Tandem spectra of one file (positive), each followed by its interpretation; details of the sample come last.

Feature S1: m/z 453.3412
114.0906=58[C6H12NO+] 115.0951=21 122.0716=30 209.1644=60[C12H21N2O+]
227.1749=1000[C12H23N2O2+] 371.1179=29 389.1321=35 393.1273=32
407.1484=35 417.1273=42 435.1362=51 435.1806=25
453.3445=24[precursor]
-> Composition C24H45N4O4+; not identified further. It comes off at 2.3 min.

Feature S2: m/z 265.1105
72.0804=12[C4H10N+] 115.0447=11 116.0522=6 120.0804=36[C8H10N+]
122.0709=149[C6H8N3+] 123.0787=76[C6H9N3+•] 126.0365=6 137.0823=7[C6H9N4+]
144.0477=7[C6H10NOS+] 166.0865=8 167.0926=6[C7H11N4O+ (C5H6S lost)] 174.1025=8[C10H12N3+ (C2H5NOS lost)]
179.0631=13[C9H11N2S+ (C3H6N2O lost)] 191.0693=6 191.1290=13[C10H15N4+ (C2H2OS lost)] 220.0897=100[C11H14N3S+ (CH3NO lost)]
237.1162=155[C11H17N4S+ (CO lost)] 247.0704=6 247.1083=50 247.1452=25
265.1114=1000[precursor]
-> Composition C12H17N4OS+; not identified further. It comes off at 2.3 min.

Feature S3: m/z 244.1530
83.0851=33[C6H11+] 84.0440=32[C4H6NO+] 116.0702=190[C5H10NO2+] 130.0495=241[C5H8NO3+]
144.0654=14 145.0492=67[C6H9O4+ (C6H13N lost)] 162.0757=412[C6H12NO4+ (C6H10 lost)] 198.1483=77[C11H20NO2+ (CH2O2 lost)]
244.1531=1000[precursor]
-> Composition C12H22NO4+; not identified further. Class: Carboxylic acids and derivatives. It comes off at 2.4 min.

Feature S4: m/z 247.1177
161.0710=6[C9H9N2O+ (C3H6N2O lost)] 174.1022=15[C10H12N3+ (C2H3NO2 lost)] 199.1132=35 202.0970=120[C11H12N3O+ (CH3NO lost)]
215.0925=9[C11H11N4O+ (CH4O lost)] 219.1235=123[C11H15N4O+ (CO lost)] 247.1188=1000[precursor]
-> Composition C12H15N4O2+; not identified further. It comes off at 2.5 min.

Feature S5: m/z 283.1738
87.0436=21[C4H7O2+] 89.0593=1000[C4H9O2+ from *CCOCCO] 107.0699=79 130.0859=22
133.0856=745[C6H13O3+ from *CCOCCOCCO] 151.0963=39[C6H15O4+ from *OCCOCCOCCO] 177.1119=122[C8H17O4+ from *CCOCCOCCOCCO] 195.1228=30[C8H19O5+ from *OCCOCCOCCOCCO]
239.1486=41[C10H23O6+ (C2H4O lost)] 283.1724=100[precursor]
-> Putatively Hexaethylene glycol (C12H26O7, [M+H]+): C(COCCOCCOCCOCCO)OCCO No standard was run, so an isomer is possible. Class: Organic oxygen compounds / Organooxygen compounds. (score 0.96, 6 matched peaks). It comes off at 2.8 min.

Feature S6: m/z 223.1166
59.0489=55[C3H7O+] 87.0437=41[C4H7O2+] 89.0594=52[C4H9O2+] 103.0385=26
117.0543=1000[C5H9O3+] 163.0960=59[C7H15O4+ (C2H4O2 lost)] 177.0904=22 223.1132=121
-> Likely formula C9H18O6 ([M+H]+, ion C9H19O6+). Class: Carboxylic acids and derivatives. It comes off at 2.9 min.
Chance of each structure for C9H18O6 [M+H]+: methyl 2-[2-[2-(2-hydroxyethoxy)ethoxy]ethoxy]acetate, COC(=O)COCCOCCOCCO, p=0.22 | 2-[2-(2-hydroxyethoxy)ethoxy]ethyl 2-methoxyacetate, COCC(=O)OCCOCCOCCO, p=0.12 | not listed, p=0.66

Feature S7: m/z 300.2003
89.0592=956[C4H9O2+ from *CCOCCO] 107.0697=91[C4H11O3+ from *OCCOCCO] 130.0859=21 133.0855=1000[C6H13O3+ from *CCOCCOCCO]
151.0961=59[C6H15O4+ from *OCCOCCOCCO] 177.1117=285 195.1223=55[C8H19O5+ from *OCCOCCOCCOCCO] 221.1381=22
239.1480=70[C10H23O6+ from *OCCOCCOCCOCCOCCO] 254.1023=31 264.0860=24 282.0959=71
282.1330=28 282.1716=34 283.1745=572[C12H27O7+ (NH3 lost)]
-> C12H26O7, seen as [M+NH4]+; assigned to Hexaethylene glycol, OCCOCCOCCOCCOCCOCCO. Class: Organooxygen compounds. It comes off at 2.9 min.
Chance of each structure for C12H26O7 [M+NH4]+: Hexaethylene glycol, OCCOCCOCCOCCOCCOCCO, p=0.94 | not listed, p=0.06

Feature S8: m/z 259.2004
114.0910=225[C6H12NO+] 129.0907=43[C7H13O2+] 146.1173=238[C7H16NO2+] 217.1179=24
227.1749=52[C12H23N2O2+ (CH4O lost)] 241.1546=20 241.1903=28 242.1745=762[C13H24NO3+ (NH3 lost)]
259.2010=1000[precursor]
-> Likely formula C13H26N2O3 ([M+H]+, ion C13H27N2O3+). It comes off at 2.9 min.
Chance of each structure for C13H26N2O3 [M+H]+: methyl 6-(6-aminohexanoylamino)hexanoate, COC(=O)CCCCCNC(=O)CCCCCN (in silico), p=0.21 | not listed, p=0.79

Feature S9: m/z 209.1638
82.0648=8 83.0852=38[C6H11+] 96.0803=6 100.1117=247[C6H14N+]
110.0598=13[C6H8NO+ (C6H13N lost)] 127.0864=53[C6H11N2O+ (C6H10 lost)] 128.0704=29 139.0864=130[C7H11N2O+ (C5H10 lost)]
157.0969=6 209.1645=1000[precursor]
-> Composition C12H21N2O+; not identified further. It comes off at 3.0 min.

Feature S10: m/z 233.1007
57.0338=76[C3H5O+] 61.0282=21 75.0437=34 113.0594=75[C6H9O2+]
117.0543=1000[C5H9O3+] 122.0709=23 131.0699=43[C6H11O3+] 173.0816=60
187.0740=21 191.0918=82[C8H15O5+ (C2H2O lost)] 205.1086=59 215.1209=32
233.0968=169
-> Composition C10H17O6+; not identified further. It comes off at 3.1 min.

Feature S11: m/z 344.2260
87.0436=40[C4H7O2+] 89.0593=833[C4H9O2+ from *CCOCCO] 107.0698=83[C4H11O3+ from *OCCOCCO] 133.0856=1000[C6H13O3+ from *CCOCCOCCO]
151.0964=27 177.1117=275[C8H17O4+ from *CCOCCOCCOCCO] 221.1371=27 239.1485=43[C10H23O6+ from *OCCOCCOCCOCCOCCO]
281.0998=21 283.1743=58[C12H27O7+ from *OCCOCCOCCOCCOCCOCCO] 308.1127=28 309.0971=29
327.2004=245[C14H31O8+ (NH3 lost)]
-> C14H30O8, seen as [M+NH4]+; assigned to heptaethylene glycol, OCCOCCOCCOCCOCCOCCOCCO. Class: Organooxygen compounds. It comes off at 3.3 min.
Chance of each structure for C14H30O8 [M+NH4]+: heptaethylene glycol, OCCOCCOCCOCCOCCOCCOCCO, p=0.95 | not listed, p=0.05

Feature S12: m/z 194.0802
148.0390=47[C8H6NO2+ (C2H6O lost)] 149.0230=518[C8H5O3+ (C2H7N lost)] 176.0702=1000[C10H10NO2+ (H2O lost)] 194.0832=94
-> Likely formula C10H11NO3 ([M+H]+, ion C10H12NO3+). It comes off at 3.3 min.
Chance of each structure for C10H11NO3 [M+H]+: 2-(dimethylcarbamoyl)benzoic acid, CN(C)C(=O)c1ccccc1C(=O)O, p=0.10 | 2-(ethylcarbamoyl)benzoic acid, CCNC(=O)c1ccccc1C(=O)O (in silico), p=0.07 | not listed, p=0.83

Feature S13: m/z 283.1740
87.0437=22[C4H7O2+] 89.0593=1000[C4H9O2+ from *CCOCCO] 107.0699=97 130.0859=29
133.0856=733[C6H13O3+ from *CCOCCOCCO] 151.0960=37[C6H15O4+ from *OCCOCCOCCO] 177.1118=136[C8H17O4+ from *CCOCCOCCOCCO] 195.1224=29[C8H19O5+ from *OCCOCCOCCOCCO]
239.1482=41[C10H23O6+ (C2H4O lost)] 283.1729=106[precursor]
-> [M+H]+, C12H26O7, O(CCOCCO)CCOCCOCCOCCO, Hexaethylene glycol [level 2]. Compound class: Organic oxygen compounds / Organooxygen compounds. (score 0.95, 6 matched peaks). It comes off at 3.4 min.

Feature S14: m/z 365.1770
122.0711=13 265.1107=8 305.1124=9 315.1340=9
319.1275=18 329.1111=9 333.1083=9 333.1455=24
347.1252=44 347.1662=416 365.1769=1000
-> No annotation. It comes off at 3.4 min.

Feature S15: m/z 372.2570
87.0436=54[C4H7O2+] 89.0593=721[C4H9O2+] 103.0386=216[C4H7O3+] 103.0751=20
107.0697=75[C4H11O3+] 131.0701=23 133.0856=1000[C6H13O3+] 147.0648=59[C6H11O4+]
151.0960=23 177.1117=296[C8H17O4+] 191.0914=23 195.1225=32
207.1223=23 221.1376=37 235.1154=27 239.1485=80[C10H23O6+]
283.1741=83[C12H27O7+ (C4H11NO lost)] 291.1214=37 309.0971=30 309.1327=21
319.1185=37 327.2006=358[C14H31O8+ (C2H7N lost)] 337.0921=25 337.1284=42
354.1125=30 354.1521=22 355.1018=25 355.1388=25
-> Likely formula C16H34O8 ([M+NH4]+, ion C16H38NO8+). Class: Organooxygen compounds. It comes off at 3.6 min.
Chance of each structure for C16H34O8 [M+NH4]+: CCOCCOCCOCCOCCOCCOCCOCCO, p=0.20 | not listed, p=0.80

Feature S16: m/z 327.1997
87.0437=27 89.0592=1000[C4H9O2+] 107.0698=92[C4H11O3+] 130.0858=23
133.0855=842[C6H13O3+] 151.0959=25 167.0922=35 177.1116=150[C8H17O4+]
239.1479=23 283.1738=27 327.2006=50[precursor]
-> Composition C14H31O8+; not identified further. It comes off at 3.8 min.

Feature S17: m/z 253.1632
57.0332=160[C3H5O+] 59.0490=27 69.0696=441[C5H9+] 71.0853=58[C5H11+]
75.0437=635[C3H7O2+] 87.0437=61[C4H7O2+] 87.0801=228[C5H11O+] 89.0595=76[C4H9O2+]
91.0387=41[C3H7O3+] 93.0543=1000[C3H9O3+] 103.0750=86[C5H11O2+] 105.0540=53[C4H9O3+]
110.0709=49 133.0853=43[C6H13O3+] 147.0807=24 161.0966=23
161.1170=740[C8H17O3+ (C3H8O3 lost)] 165.0904=25 175.0745=23 179.1275=44[C8H19O4+ (C3H6O2 lost)]
189.0907=31 193.0845=49 194.1169=22 207.1011=62
207.1160=23 208.0965=90 217.1228=24 225.0918=24
225.1270=40 235.0176=29 235.0741=43 235.0972=39
235.1104=36 235.1338=43 236.0921=21 236.1286=20
-> Likely formula C11H24O6 ([M+H]+, ion C11H25O6+). It comes off at 3.8 min.

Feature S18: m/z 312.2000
89.0594=95[C4H9O2+] 117.0542=1000[C5H9O3+] 124.0758=34 133.0855=270[C6H13O3+]
161.0809=125[C7H13O4+] 161.0963=38 179.0913=39 206.0809=42
207.1227=57[C9H19O5+] 220.0976=52 220.1336=42 222.1126=36
223.1169=35 231.1022=37 234.0771=52 234.1121=54
235.1165=34 248.0899=79 248.1277=117 250.1072=38
252.0867=76 252.1214=64 262.0719=45 262.1060=66
266.0999=98 266.1380=280 267.1434=323[C11H23O7+ (C2H7N lost)] 276.0860=89
276.1239=109 280.0821=43 280.1178=97 294.0978=283
294.1295=276 294.1712=65 294.2074=44 295.1207=43
-> Likely formula C13H26O7 ([M+NH4]+, ion C13H30NO7+). It comes off at 3.9 min.
Chance of each structure for C13H26O7 [M+NH4]+: CCOCCOCCOCCOCCOCC(=O)OC, p=0.14 | CCOC(=O)CCOCCOCCOCCOCCO, p=0.08 | not listed, p=0.78

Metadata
Source given for the study: environmental samples
Mass spectrometer: LTQ Orbitrap Elite
Material: bulk seawater dissolved organic matter
Extract: solid phase extraction, PPL 200 mg
Title: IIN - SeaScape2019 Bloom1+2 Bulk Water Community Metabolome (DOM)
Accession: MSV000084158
